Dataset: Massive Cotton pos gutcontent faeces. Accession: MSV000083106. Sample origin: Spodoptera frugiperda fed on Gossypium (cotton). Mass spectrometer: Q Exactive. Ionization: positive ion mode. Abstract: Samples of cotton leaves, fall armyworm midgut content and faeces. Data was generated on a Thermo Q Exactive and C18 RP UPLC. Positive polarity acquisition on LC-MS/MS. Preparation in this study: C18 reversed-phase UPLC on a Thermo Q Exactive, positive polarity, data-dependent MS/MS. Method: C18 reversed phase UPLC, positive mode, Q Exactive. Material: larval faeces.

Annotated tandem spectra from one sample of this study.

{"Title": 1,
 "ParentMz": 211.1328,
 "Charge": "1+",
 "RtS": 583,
 "peak_list": [[55.0550, 96, "C4H7+ (C8H12O3 lost)"], [55.9351, 191], [67.0548, 109, "C5H7+ (C7H12O3 lost)"], [69.0706, 131, "C5H9+ (C7H10O3 lost)"], [72.0450, 222], [72.9377, 142], [79.0549, 96, "C6H7+ (C6H12O3 lost)"], [81.0341, 679, "C5H5O+ (C7H14O2 lost)"], [81.0706, 336, "C6H9+ (C6H10O3 lost)"], [83.0498, 252, "C5H7O+ (C7H12O2 lost)"], [83.0861, 423, "C6H11+ (C6H8O3 lost)"], [90.9482, 193], [91.0548, 147, "C7H7+ (C5H12O3 lost)"], [95.0498, 316, "C6H7O+ (C6H12O2 lost)"], [95.0861, 138, "C7H11+ (C5H8O3 lost)"], [97.0650, 98, "C6H9O+ (C6H10O2 lost)"], [105.0703, 197, "C8H9+ (C4H10O3 lost)"], [111.0809, 199, "C7H11O+ (C5H8O2 lost)"], [113.9765, 155], [119.0858, 195, "C9H11+ (C3H8O3 lost)"], [121.1014, 110, "C9H13+ (C3H6O3 lost)"], [127.9923, 291], [129.0700, 120, "C10H9+ (C2H10O3 lost)"], [131.0858, 150, "C10H11+ (C2H8O3 lost)"], [133.1013, 212, "C10H13+ (C2H6O3 lost)"], [142.0075, 234], [147.1168, 253, "C11H15+ (CH2O2 + H2O lost)"], [149.0961, 114, "C10H13O+ (C2H6O2 lost)"], [149.9563, 96], [151.9765, 107], [157.1011, 326, "C12H13+ (3 H2O lost)"], [175.0703, 173], [175.1122, 298, "C12H15O+ (2 H2O lost)"], [193.1225, 1000, "C12H17O2+ (H2O lost)"], [194.0645, 820], [211.1329, 467, "C12H19O3+ precursor"]]}
Result: Ion formula C12H19O3+; adduct and structure open.
Structure candidates for C12H18O3 [M+H]+, most likely first: 2-furan-octanoic acid, O=C(O)CCCCCCCc1ccco1 0.28; not listed 0.72

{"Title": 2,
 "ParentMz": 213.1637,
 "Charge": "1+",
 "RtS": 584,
 "peak_list": [[58.9104, 11], [67.0548, 17, "C5H7+ (C11H14 lost)"], [81.0704, 34, "C6H9+ (C10H12 lost)"], [84.9602, 44], [88.0761, 50], [91.0547, 13, "C7H7+ (C9H14 lost)"], [93.0705, 21, "C7H9+ (C9H12 lost)"], [95.0860, 20, "C7H11+ (C9H10 lost)"], [105.0703, 26, "C8H9+ (C8H12 lost)"], [107.0857, 11, "C8H11+ (C8H10 lost)"], [111.0812, 13], [119.0860, 21, "C9H11+ (C7H10 lost)"], [121.1018, 19, "C9H13+ (C7H8 lost)"], [125.9864, 18], [133.1017, 16, "C10H13+ (C6H8 lost)"], [135.1168, 29, "C10H15+ (C6H6 lost)"], [139.1130, 12], [143.0856, 41, "C11H11+ (C5H10 lost)"], [145.1012, 17, "C11H13+ (C5H8 lost)"], [153.1278, 12], [157.1013, 176, "C12H13+ (C4H8 lost)"], [159.1167, 23, "C12H15+ (C4H6 lost)"], [171.1168, 172, "C13H15+ (C3H6 lost)"], [177.0913, 17], [177.1274, 24], [181.9195, 12], [185.1325, 23, "C14H17+ (C2H4 lost)"], [195.1388, 15], [213.1637, 1000, "C16H21+ precursor"]]}
Result: Ion formula C16H21+; adduct and structure open.
Structure candidates for C16H22O [M+H-H2O]+, most likely first: 1,4a-dimethyl-2,3,4,9,10,10a-hexahydrophenanthren-1-ol, CC1(O)CCCC2(C)c3ccccc3CCC12 0.13; 1,1,4a-trimethyl-3,4,9,9a-tetrahydro-2H-fluoren-9-ol, CC1(C)CCCC2(C)c3ccccc3C(O)C12 0.07; 2,4a-dimethyl-1,3,4,9,10,10a-hexahydrophenanthren-2-ol, CC1(O)CCC2(C)c3ccccc3CCC2C1 0.05; not listed 0.75

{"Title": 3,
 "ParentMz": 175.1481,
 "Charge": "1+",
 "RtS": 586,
 "peak_list": [[55.0550, 17, "C4H7+ (C9H12 lost)"], [67.0548, 25, "C5H7+ (C8H12 lost)"], [69.0706, 31, "C5H9+ (C8H10 lost)"], [81.0705, 147, "C6H9+ (C7H10 lost)"], [91.0548, 30, "C7H7+ (C6H12 lost)"], [93.0704, 43, "C7H9+ (C6H10 lost)"], [95.0861, 83, "C7H11+ (C6H8 lost)"], [105.0703, 119, "C8H9+ (C5H10 lost)"], [107.0859, 29, "C8H11+ (C5H8 lost)"], [109.1017, 14, "C8H13+ (C5H6 lost)"], [113.9640, 16], [119.0858, 344, "C9H11+ (C4H8 lost)"], [129.0702, 26], [131.0855, 16, "C10H11+ (C3H8 lost)"], [133.1014, 238, "C10H13+ (C3H6 lost)"], [133.9302, 55], [147.1168, 110, "C11H15+ (C2H4 lost)"], [151.9409, 51], [157.0425, 22], [157.1012, 45], [162.8223, 14], [175.1482, 1000, "C13H19+ precursor"]]}
Result: Ion formula C13H19+; adduct and structure open.
Structure candidates for C13H20O [M+H-H2O]+, most likely first: 2,5,5-trimethyl-1,3,6,7-tetrahydronaphthalen-2-ol, CC1(O)CC=C2C(=CCCC2(C)C)C1 0.12; CC1=CC2=CC(O)CC(C)(C)C2CC1 (in silico) 0.03; not listed 0.85

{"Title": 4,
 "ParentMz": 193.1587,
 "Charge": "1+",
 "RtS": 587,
 "peak_list": [[69.0706, 59, "C5H9+ (C8H12O lost)"], [81.0341, 75, "C5H5O+ (C8H16 lost)"], [81.0704, 165, "C6H9+ (C7H12O lost)"], [91.0547, 66, "C7H7+ (C6H14O lost)"], [93.0703, 280, "C7H9+ (C6H12O lost)"], [95.0861, 123, "C7H11+ (C6H10O lost)"], [105.0702, 138, "C8H9+ (C5H12O lost)"], [107.0860, 231, "C8H11+ (C5H10O lost)"], [107.9602, 185], [109.1016, 74, "C8H13+ (C5H8O lost)"], [111.0809, 46, "C7H11O+ (C6H10 lost)"], [119.0858, 323, "C9H11+ (C4H10O lost)"], [121.1015, 54, "C9H13+ (C4H8O lost)"], [123.1169, 61, "C9H15+ (C4H6O lost)"], [128.0195, 63], [129.0197, 170], [129.0700, 41], [133.1013, 399, "C10H13+ (C3H8O lost)"], [135.0806, 55, "C9H11O+ (C4H10 lost)"], [135.1169, 1000, "C10H15+ (C3H6O lost)"], [137.0962, 47, "C9H13O+ (C4H8 lost)"], [147.1171, 164, "C11H15+ (C2H6O lost)"], [149.0962, 51, "C10H13O+ (C3H8 lost)"], [151.1115, 44, "C10H15O+ (C3H6 lost)"], [151.9500, 72], [157.1012, 61], [165.1267, 52], [169.9607, 42], [175.1120, 83], [175.1481, 553, "C13H19+ (H2O lost)"], [193.1589, 493, "C13H21O+ precursor"]]}
Result: Ion formula C13H21O+; adduct and structure open.

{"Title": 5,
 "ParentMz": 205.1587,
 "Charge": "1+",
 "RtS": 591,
 "peak_list": [[69.0705, 28, "C5H9+ (C9H12O lost)"], [71.0497, 31, "C4H7O+ (C10H14 lost)"], [79.0548, 28, "C6H7+ (C8H14O lost)"], [81.0705, 129, "C6H9+ (C8H12O lost)"], [88.9689, 26], [91.0546, 26, "C7H7+ (C7H14O lost)"], [93.0705, 45, "C7H9+ (C7H12O lost)"], [95.0860, 124, "C7H11+ (C7H10O lost)"], [97.0650, 33, "C6H9O+ (C8H12 lost)"], [105.0701, 105, "C8H9+ (C6H12O lost)"], [107.0860, 78, "C8H11+ (C6H10O lost)"], [109.0652, 38, "C7H9O+ (C7H12 lost)"], [109.1014, 28, "C8H13+ (C6H8O lost)"], [111.0808, 72, "C7H11O+ (C7H10 lost)"], [113.0964, 52, "C7H13O+ (C7H8 lost)"], [119.0858, 47, "C9H11+ (C5H10O lost)"], [121.1014, 134, "C9H13+ (C5H8O lost)"], [123.0805, 45, "C8H11O+ (C6H10 lost)"], [128.9510, 228], [131.0858, 72, "C10H11+ (C4H10O lost)"], [133.1015, 29, "C10H13+ (C4H8O lost)"], [135.9454, 46], [135.9704, 28], [145.1012, 191, "C11H13+ (C3H8O lost)"], [146.9613, 76], [147.1170, 157, "C11H15+ (C3H6O lost)"], [149.0964, 26, "C10H13O+ (C4H8 lost)"], [159.1169, 71, "C12H15+ (C2H6O lost)"], [161.1324, 47, "C12H17+ (C2H4O lost)"], [163.9405, 82], [176.9722, 197], [181.9511, 40], [186.9570, 24], [187.1482, 405, "C14H19+ (H2O lost)"], [194.9826, 46], [205.1587, 1000, "C14H21O+ precursor"]]}
Result: Ion formula C14H21O+; adduct and structure open.

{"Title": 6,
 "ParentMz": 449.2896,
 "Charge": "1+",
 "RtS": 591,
 "peak_list": [[69.0341, 145, "C4H5O+"], [81.0705, 453, "C6H9+"], [85.0290, 562, "C4H5O2+"], [93.0704, 322, "C7H9+"], [95.0860, 346, "C7H11+"], [97.0290, 179, "C5H5O2+"], [105.0704, 241, "C8H9+"], [107.0859, 625, "C8H11+"], [109.1015, 319, "C8H13+"], [119.0858, 430, "C9H11+"], [121.1014, 348, "C9H13+"], [123.1170, 145, "C9H15+"], [127.0392, 205, "C6H7O3+"], [133.1014, 286, "C10H13+"], [135.1171, 203, "C10H15+"], [145.0495, 135, "C6H9O4+"], [145.1014, 333, "C11H13+"], [147.1169, 442, "C11H15+"], [149.1329, 365, "C11H17+"], [157.1016, 213, "C12H13+"], [159.1169, 433, "C12H15+"], [161.1325, 345, "C12H17+"], [171.1167, 167, "C13H15+"], [173.1325, 334, "C13H17+"], [175.1480, 333, "C13H19+"], [185.1326, 122, "C14H17+"], [187.1479, 228, "C14H19+"], [189.1634, 146, "C14H21+"], [199.1483, 247, "C15H19+"], [201.1639, 242, "C15H21+"], [213.1638, 354, "C16H21+"], [227.1795, 139, "C17H23+"], [229.1952, 183, "C17H25+"], [269.2261, 1000, "C20H29+ (C6H12O6 lost)"], [287.2369, 360, "C20H31O+ (C6H10O5 lost)"], [449.2894, 143, "C26H41O6+ precursor"]]}
Result: Ion formula C26H41O6+; adduct and structure open. Likely class: Prenol lipids.

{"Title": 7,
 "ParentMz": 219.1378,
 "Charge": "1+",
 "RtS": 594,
 "peak_list": [[67.0549, 59, "C5H7+ (C9H12O2 lost)"], [71.0497, 32, "C4H7O+ (C10H12O lost)"], [79.0548, 53, "C6H7+ (C8H12O2 lost)"], [81.0705, 66, "C6H9+ (C8H10O2 lost)"], [91.0548, 111, "C7H7+ (C7H12O2 lost)"], [93.0703, 60, "C7H9+ (C7H10O2 lost)"], [95.0496, 29, "C6H7O+ (C8H12O lost)"], [95.0861, 33, "C7H11+ (C7H8O2 lost)"], [105.0703, 131, "C8H9+ (C6H10O2 lost)"], [107.0858, 47, "C8H11+ (C6H8O2 lost)"], [109.0652, 45, "C7H9O+ (C7H10O lost)"], [117.0702, 143, "C9H9+ (C5H10O2 lost)"], [119.0859, 120, "C9H11+ (C5H8O2 lost)"], [121.0651, 28, "C8H9O+ (C6H10O lost)"], [121.1016, 29, "C9H13+ (C5H6O2 lost)"], [123.0807, 37, "C8H11O+ (C6H8O lost)"], [129.0700, 35, "C10H9+ (C4H10O2 lost)"], [131.0857, 171, "C10H11+ (C4H8O2 lost)"], [133.1014, 53, "C10H13+ (C4H6O2 lost)"], [135.0806, 132, "C9H11O+ (C5H8O lost)"], [141.0699, 52, "C11H9+ (C3H10O2 lost)"], [145.1012, 131, "C11H13+ (C3H6O2 lost)"], [155.0858, 81, "C12H11+ (C2H8O2 lost)"], [157.1014, 150, "C12H13+ (C2H6O2 lost)"], [159.0804, 53, "C11H11O+ (C3H8O lost)"], [159.1170, 511, "C12H15+ (C2H4O2 lost)"], [161.1326, 28, "C12H17+ (C2H2O2 lost)"], [168.0937, 30], [173.0960, 46, "C12H13O+ (C2H6O lost)"], [173.1324, 153, "C13H17+ (CH2O2 lost)"], [176.9722, 40], [177.9749, 59], [183.1169, 259, "C14H15+ (2 H2O lost)"], [201.1274, 401, "C14H17O+ (H2O lost)"], [201.1639, 45], [219.1381, 1000, "C14H19O2+ precursor"]]}
Result: Ion formula C14H19O2+; adduct and structure open.

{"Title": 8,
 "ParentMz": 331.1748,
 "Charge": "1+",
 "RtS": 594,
 "peak_list": [[57.0706, 1000, "C4H9+"], [59.9708, 49], [67.0548, 64, "C5H7+"], [69.0341, 106, "C4H5O+"], [71.0499, 125, "C4H7O+"], [71.0862, 572, "C5H11+"], [81.0341, 487, "C5H5O+"], [81.0706, 54, "C6H9+"], [83.0497, 52, "C5H7O+"], [85.0654, 794, "C5H9O+"], [97.0290, 111, "C5H5O2+"], [99.0810, 476, "C6H11O+"], [103.0199, 60], [107.0859, 78, "C8H11+"], [109.0287, 197, "C6H5O2+"], [109.1017, 54, "C8H13+"], [121.1011, 59, "C9H13+"], [121.8612, 56], [127.0392, 459, "C6H7O3+"], [129.0912, 85, "C7H13O2+"], [132.1162, 50], [165.9654, 59], [165.9758, 63], [167.0993, 52], [215.0914, 129, "C10H15O5+ (C6H12O2 lost)"], [216.8535, 133], [229.1071, 206, "C11H17O5+ (C5H10O2 lost)"], [243.1228, 102, "C12H19O5+ (C4H8O2 lost)"], [249.1836, 57], [277.2158, 114], [287.9019, 54], [289.9968, 65], [313.1644, 94, "C16H25O6+ (H2O lost)"]]}
Result: Ion formula C16H27O7+; adduct and structure open.

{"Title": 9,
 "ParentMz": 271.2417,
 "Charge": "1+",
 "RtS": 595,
 "peak_list": [[67.0549, 16, "C5H7+"], [69.0706, 27, "C5H9+"], [81.0705, 71, "C6H9+ (C14H22 lost)"], [83.0860, 22, "C6H11+ (C14H20 lost)"], [93.0704, 32, "C7H9+ (C13H22 lost)"], [95.0860, 101, "C7H11+ (C13H20 lost)"], [97.1016, 12, "C7H13+ (C13H18 lost)"], [105.0702, 34, "C8H9+ (C12H22 lost)"], [107.0859, 77, "C8H11+ (C12H20 lost)"], [109.1016, 119, "C8H13+ (C12H18 lost)"], [113.9639, 15], [119.0858, 52, "C9H11+ (C11H20 lost)"], [121.1014, 77, "C9H13+ (C11H18 lost)"], [123.1171, 63, "C9H15+ (C11H16 lost)"], [133.1015, 45, "C10H13+ (C10H18 lost)"], [135.1171, 57, "C10H15+ (C10H16 lost)"], [137.1328, 18, "C10H17+ (C10H14 lost)"], [145.1016, 23, "C11H13+ (C9H18 lost)"], [147.1171, 74, "C11H15+ (C9H16 lost)"], [149.1327, 103, "C11H17+ (C9H14 lost)"], [159.1171, 65, "C12H15+ (C8H16 lost)"], [161.1325, 118, "C12H17+ (C8H14 lost)"], [163.1480, 90, "C12H19+ (C8H12 lost)"], [171.1172, 12, "C13H15+ (C7H16 lost)"], [173.1328, 46, "C13H17+ (C7H14 lost)"], [175.1482, 92, "C13H19+ (C7H12 lost)"], [177.1637, 48, "C13H21+ (C7H10 lost)"], [187.1482, 48, "C14H19+ (C6H12 lost)"], [189.1639, 39, "C14H21+ (C6H10 lost)"], [201.1638, 93, "C15H21+ (C5H10 lost)"], [203.1795, 22, "C15H23+ (C5H8 lost)"], [213.1638, 11, "C16H21+ (C4H10 lost)"], [215.1795, 151, "C16H23+ (C4H8 lost)"], [229.1952, 28, "C17H25+ (C3H6 lost)"], [230.0430, 17], [271.2421, 1000, "C20H31+ precursor"]]}
Result: Ion formula C20H31+; adduct and structure open.

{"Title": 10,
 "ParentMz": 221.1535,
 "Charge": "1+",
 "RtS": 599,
 "peak_list": [[67.0548, 93, "C5H7+ (C9H14O2 lost)"], [81.0705, 159, "C6H9+ (C8H12O2 lost)"], [83.0860, 45, "C6H11+ (C8H10O2 lost)"], [85.0654, 58, "C5H9O+ (C9H12O lost)"], [91.0547, 43, "C7H7+ (C7H14O2 lost)"], [93.0704, 141, "C7H9+ (C7H12O2 lost)"], [95.0860, 179, "C7H11+ (C7H10O2 lost)"], [99.0809, 90, "C6H11O+ (C8H10O lost)"], [101.0898, 43], [105.0702, 51, "C8H9+ (C6H12O2 lost)"], [107.0858, 78, "C8H11+ (C6H10O2 lost)"], [109.1017, 51, "C8H13+ (C6H8O2 lost)"], [111.0809, 50, "C7H11O+ (C7H10O lost)"], [119.0858, 161, "C9H11+ (C5H10O2 lost)"], [121.1015, 90, "C9H13+ (C5H8O2 lost)"], [123.0807, 125, "C8H11O+ (C6H10O lost)"], [133.1015, 78, "C10H13+ (C4H8O2 lost)"], [135.0804, 45, "C9H11O+ (C5H10O lost)"], [137.0965, 67, "C9H13O+ (C5H8O lost)"], [139.0751, 46, "C8H11O2+ (C6H10 lost)"], [147.1168, 48, "C11H15+ (C3H6O2 lost)"], [156.9746, 72], [161.0958, 47, "C11H13O+ (C3H8O lost)"], [161.1325, 250, "C12H17+ (C2H4O2 lost)"], [174.9850, 354], [175.0900, 85], [175.1485, 290, "C13H19+ (CH2O2 lost)"], [179.9909, 47], [180.0687, 41], [185.1329, 146, "C14H17+ (2 H2O lost)"], [193.1002, 83], [198.0008, 325], [200.9887, 42], [203.1431, 465, "C14H19O+ (H2O lost)"], [206.1385, 48], [221.1536, 1000, "C14H21O2+ precursor"]]}
Result: Ion formula C14H21O2+; adduct and structure open.

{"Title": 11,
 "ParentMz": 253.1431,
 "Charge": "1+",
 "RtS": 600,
 "peak_list": [[67.0549, 71, "C5H7+ (C9H14O4 lost)"], [69.0706, 58, "C5H9+ (C9H12O4 lost)"], [81.0705, 208, "C6H9+ (C8H12O4 lost)"], [93.0703, 201, "C7H9+ (C7H12O4 lost)"], [95.0860, 233, "C7H11+ (C7H10O4 lost)"], [97.0653, 98, "C6H9O+ (C8H12O3 lost)"], [97.1020, 88, "C7H13+ (C7H8O4 lost)"], [99.0443, 67, "C5H7O2+ (C9H14O2 lost)"], [105.0702, 63, "C8H9+ (C6H12O4 lost)"], [107.0861, 111, "C8H11+ (C6H10O4 lost)"], [109.0653, 129, "C7H9O+ (C7H12O3 lost)"], [109.1013, 73, "C8H13+ (C6H8O4 lost)"], [119.0856, 71, "C9H11+ (C5H10O4 lost)"], [121.0650, 454, "C8H9O+ (C6H12O3 lost)"], [121.1011, 91, "C9H13+ (C5H8O4 lost)"], [127.0754, 101, "C7H11O2+ (C7H10O2 lost)"], [133.1013, 94, "C10H13+ (C4H8O4 lost)"], [135.0442, 75, "C8H7O2+ (C6H14O2 lost)"], [135.0806, 87, "C9H11O+ (C5H10O3 lost)"], [139.0754, 261, "C8H11O2+ (C6H10O2 lost)"], [147.1167, 265, "C11H15+ (C3H6O4 lost)"], [157.1016, 98, "C12H13+ (C2H8O4 lost)"], [161.1325, 101, "C12H17+ (C2H4O4 lost)"], [165.1275, 89, "C11H17O+ (C3H4O3 lost)"], [171.1165, 180, "C13H15+ (CH6O4 lost)"], [175.1120, 285, "C12H15O+ (C2H6O3 lost)"], [189.1278, 295, "C13H17O+ (CH2O2 + H2O lost)"], [193.1228, 233, "C12H17O2+ (C2H4O2 lost)"], [199.1115, 277, "C14H15O+ (3 H2O lost)"], [206.9262, 140], [207.1382, 128, "C13H19O2+ (CH2O2 lost)"], [217.1224, 1000, "C14H17O2+ (2 H2O lost)"], [229.9422, 182], [235.1328, 736, "C14H19O3+ (H2O lost)"], [235.1696, 144], [253.1434, 289, "C14H21O4+ precursor"]]}
Result: Ion formula C14H21O4+; adduct and structure open.

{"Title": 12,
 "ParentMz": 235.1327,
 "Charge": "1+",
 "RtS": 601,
 "peak_list": [[57.0705, 57, "C4H9+ (C10H10O3 lost)"], [79.0548, 83, "C6H7+ (C8H12O3 lost)"], [81.0705, 211, "C6H9+ (C8H10O3 lost)"], [93.0706, 131, "C7H9+ (C7H10O3 lost)"], [95.0497, 60, "C6H7O+ (C8H12O2 lost)"], [97.0653, 114, "C6H9O+ (C8H10O2 lost)"], [105.0704, 93, "C8H9+ (C6H10O3 lost)"], [107.0495, 51, "C7H7O+ (C7H12O2 lost)"], [107.0860, 110, "C8H11+ (C6H8O3 lost)"], [109.0652, 254, "C7H9O+ (C7H10O2 lost)"], [113.0600, 58, "C6H9O2+ (C8H10O lost)"], [119.0858, 57, "C9H11+ (C5H8O3 lost)"], [121.0651, 493, "C8H9O+ (C6H10O2 lost)"], [127.0755, 136, "C7H11O2+ (C7H8O lost)"], [131.0856, 79, "C10H11+ (C4H8O3 lost)"], [133.1013, 86, "C10H13+ (C4H6O3 lost)"], [135.0807, 154, "C9H11O+ (C5H8O2 lost)"], [137.0598, 79, "C8H9O2+ (C6H10O lost)"], [143.0857, 107, "C11H11+ (C3H8O3 lost)"], [145.1013, 72, "C11H13+ (C3H6O3 lost)"], [147.1171, 152, "C11H15+ (C3H4O3 lost)"], [157.1014, 272, "C12H13+ (C2H6O3 lost)"], [161.1329, 117, "C12H17+ (C2H2O3 lost)"], [171.1169, 292, "C13H15+ (CH2O2 + H2O lost)"], [173.0963, 57, "C12H13O+ (C2H6O2 lost)"], [175.1118, 370, "C12H15O+ (C2H4O2 lost)"], [179.1068, 65, "C11H15O2+ (C3H4O lost)"], [181.1012, 60, "C14H13+ (3 H2O lost)"], [181.9172, 52], [189.1276, 359, "C13H17O+ (CH2O2 lost)"], [196.9202, 77], [199.1118, 389, "C14H15O+ (2 H2O lost)"], [211.9274, 215], [217.1225, 1000, "C14H17O2+ (H2O lost)"], [217.1586, 56], [235.1330, 942, "C14H19O3+ precursor"]]}
Result: Ion formula C14H19O3+; adduct and structure open. Co-elutes with 11, which gives this ion as a fragment: possibly formed in the source.

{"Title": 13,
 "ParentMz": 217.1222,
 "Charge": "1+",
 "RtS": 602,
 "peak_list": [[56.9655, 32], [79.0549, 38, "C6H7+ (C8H10O2 lost)"], [81.0705, 251, "C6H9+ (C8H8O2 lost)"], [93.0703, 24, "C7H9+ (C7H8O2 lost)"], [97.0650, 31, "C6H9O+ (C8H8O lost)"], [105.0702, 54, "C8H9+ (C6H8O2 lost)"], [107.0257, 70], [109.0652, 232, "C7H9O+ (C7H8O lost)"], [114.0333, 65], [116.0307, 24], [119.0856, 26, "C9H11+ (C5H6O2 lost)"], [121.0651, 297, "C8H9O+ (C6H8O lost)"], [122.0194, 24], [127.0758, 134, "C7H11O2+ (C7H6 lost)"], [131.0857, 37, "C10H11+ (C4H6O2 lost)"], [142.0649, 49], [143.0859, 61, "C11H11+ (C3H6O2 lost)"], [145.1012, 32, "C11H13+ (C3H4O2 lost)"], [146.0487, 47], [147.1166, 28, "C11H15+ (C3H2O2 lost)"], [148.0189, 23], [155.0543, 283], [157.1013, 210, "C12H13+ (C2H4O2 lost)"], [161.1322, 26, "C12H17+ (C2O2 lost)"], [164.0596, 246], [171.1170, 280, "C13H15+ (CH2O2 lost)"], [173.0964, 27, "C12H13O+ (C2H4O lost)"], [175.1117, 144, "C12H15O+ (C2H2O lost)"], [176.0137, 46], [179.0910, 51], [181.1012, 50, "C14H13+ (2 H2O lost)"], [188.0957, 28], [189.1275, 122, "C13H17O+ (CO lost)"], [199.1118, 331, "C14H15O+ (H2O lost)"], [199.1481, 35], [217.1224, 1000, "C14H17O2+ precursor"]]}
Result: Ion formula C14H17O2+; adduct and structure open.

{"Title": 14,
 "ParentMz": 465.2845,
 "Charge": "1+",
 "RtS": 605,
 "peak_list": [[81.0705, 1000, "C6H9+"], [85.0290, 492, "C4H5O2+"], [93.0704, 225, "C7H9+"], [95.0860, 335, "C7H11+"], [97.0289, 180, "C5H5O2+"], [105.0704, 329, "C8H9+"], [107.0860, 236, "C8H11+"], [109.1016, 207, "C8H13+"], [111.0808, 139, "C7H11O+"], [119.0858, 198, "C9H11+"], [121.1013, 222, "C9H13+"], [127.0390, 147, "C6H7O3+"], [131.0858, 189, "C10H11+"], [133.1013, 308, "C10H13+"], [135.1170, 542, "C10H15+"], [145.0500, 146, "C6H9O4+"], [145.1013, 246, "C11H13+"], [147.1172, 177, "C11H15+"], [151.1120, 242, "C10H15O+"], [157.1016, 136, "C12H13+"], [159.1168, 236, "C12H15+"], [161.1329, 182, "C12H17+"], [173.1326, 197, "C13H17+"], [175.1483, 463, "C13H19+"], [185.1333, 202, "C14H17+"], [187.1482, 225, "C14H19+"], [193.1588, 174, "C13H21O+"], [197.1322, 140, "C15H17+"], [199.1483, 248, "C15H19+"], [203.1427, 139, "C14H19O+"], [204.1509, 349, "C14H20O+•"], [227.1799, 182, "C17H23+"], [245.1899, 530, "C17H25O+"], [267.2106, 432, "C20H27+ (C6H14O7 lost)"], [285.2214, 469, "C20H29O+ (C6H12O6 lost)"], [303.2318, 722, "C20H31O2+ (C6H10O5 lost)"]]}
Result: Ion formula C26H41O7+; adduct and structure open.

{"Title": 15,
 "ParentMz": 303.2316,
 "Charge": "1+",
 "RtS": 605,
 "peak_list": [[81.0705, 538, "C6H9+"], [93.0705, 177, "C7H9+"], [95.0861, 182, "C7H11+"], [105.0703, 80, "C8H9+ (C12H22O2 lost)"], [107.0860, 117, "C8H11+ (C12H20O2 lost)"], [109.1016, 148, "C8H13+ (C12H18O2 lost)"], [111.0807, 84, "C7H11O+ (C13H20O lost)"], [119.0859, 187, "C9H11+ (C11H20O2 lost)"], [121.1015, 115, "C9H13+ (C11H18O2 lost)"], [133.1013, 383, "C10H13+ (C10H18O2 lost)"], [135.1169, 521, "C10H15+ (C10H16O2 lost)"], [138.0551, 85], [145.1016, 74, "C11H13+ (C9H18O2 lost)"], [147.1170, 189, "C11H15+ (C9H16O2 lost)"], [149.1326, 109, "C11H17+ (C9H14O2 lost)"], [151.1118, 125, "C10H15O+ (C10H16O lost)"], [159.1170, 150, "C12H15+ (C8H16O2 lost)"], [161.1324, 130, "C12H17+ (C8H14O2 lost)"], [163.1480, 112, "C12H19+ (C8H12O2 lost)"], [169.1014, 85], [173.1326, 143, "C13H17+ (C7H14O2 lost)"], [175.1483, 187, "C13H19+ (C7H12O2 lost)"], [187.1482, 74, "C14H19+ (C6H12O2 lost)"], [189.1272, 84, "C13H17O+ (C7H14O lost)"], [193.1588, 146, "C13H21O+ (C7H10O lost)"], [199.1483, 115, "C15H19+ (C5H12O2 lost)"], [204.1507, 142, "C14H20O+•"], [208.8833, 106], [227.1794, 227, "C17H23+ (C3H8O2 lost)"], [245.1899, 214, "C17H25O+ (C3H6O lost)"], [257.2261, 96], [267.2108, 225, "C20H27+ (2 H2O lost)"], [280.8674, 69], [285.1230, 136], [285.2218, 175, "C20H29O+ (H2O lost)"], [303.2318, 1000, "C20H31O2+ precursor"]]}
Result: Ion formula C20H31O2+; adduct and structure open. Co-elutes with 14, which gives this ion as a fragment: possibly formed in the source.

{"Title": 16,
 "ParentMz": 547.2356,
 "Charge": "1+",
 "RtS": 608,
 "peak_list": [[269.0995, 559, "C11H18NaO6+"], [283.1152, 64, "C12H20NaO6+"], [287.1103, 324, "C11H20NaO7+"], [301.1258, 341, "C12H22NaO7+"], [547.2365, 1000, "C23H40NaO13+ precursor"]]}
Result: C23H40NaO13+; most likely C23H40O13 as [M+Na]+. No structure assigned. Likely class: Saccharolipids. This ion alone may not settle the call.

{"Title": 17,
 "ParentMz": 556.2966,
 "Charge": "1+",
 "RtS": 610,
 "peak_list": [[69.0341, 68, "C4H5O+"], [71.0862, 455, "C5H11+"], [85.0289, 90, "C4H5O2+"], [99.0809, 712, "C6H11O+"], [109.0206, 43], [127.0391, 529, "C6H7O3+"], [145.0494, 70, "C6H9O4+"], [159.1017, 46, "C8H15O3+"], [208.8587, 42], [218.0408, 66], [225.1121, 123, "C12H17O4+"], [243.1228, 260, "C12H19O5+"], [256.1682, 41], [261.1345, 42, "C12H21O6+"], [304.1441, 45], [341.1949, 94], [359.2064, 1000, "C18H31O7+ (C6H15NO6 lost)"], [453.0874, 44], [535.7437, 46], [546.3880, 43]]}
Result: C24H46NO13+; most likely C24H42O13 as [M+NH4]+. No structure assigned. Likely class: Saccharolipids.
Structure candidates for C24H42O13 [M+NH4]+, most likely first: CCC(C)CC(=O)OC1C(CO)OC(OC2(CO)OC(CO)C(O)C2O)C(OC(=O)CC(C)CC)C1O 0.08; CCCCCC(=O)OC1C(O)OC(COC2OC(CO)C(OC(=O)CCCCC)C(O)C2O)C(O)C1O 0.04; CCCCCC(=O)OCC1OC(OC2OC(COC(=O)CCCCC)C(O)C(O)C2O)C(O)C(O)C1O 0.04; CCCCCC(=O)OC1C(O)C(O)OC(COC2OC(CO)C(O)C(OC(=O)CCCCC)C2O)C1O 0.03; not listed 0.81

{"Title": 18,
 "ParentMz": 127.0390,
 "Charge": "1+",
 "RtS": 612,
 "peak_list": [[81.0340, 262, "C5H5O+ (CH2O2 lost)"], [83.0133, 75, "C4H3O2+ (C2H4O lost)"], [97.0565, 69], [99.0445, 138, "C5H7O2+ (CO lost)"], [109.0289, 334, "C6H5O2+ (H2O lost)"], [127.0393, 1000, "C6H7O3+ precursor"]]}
Result: Ion formula C6H7O3+; adduct and structure open.
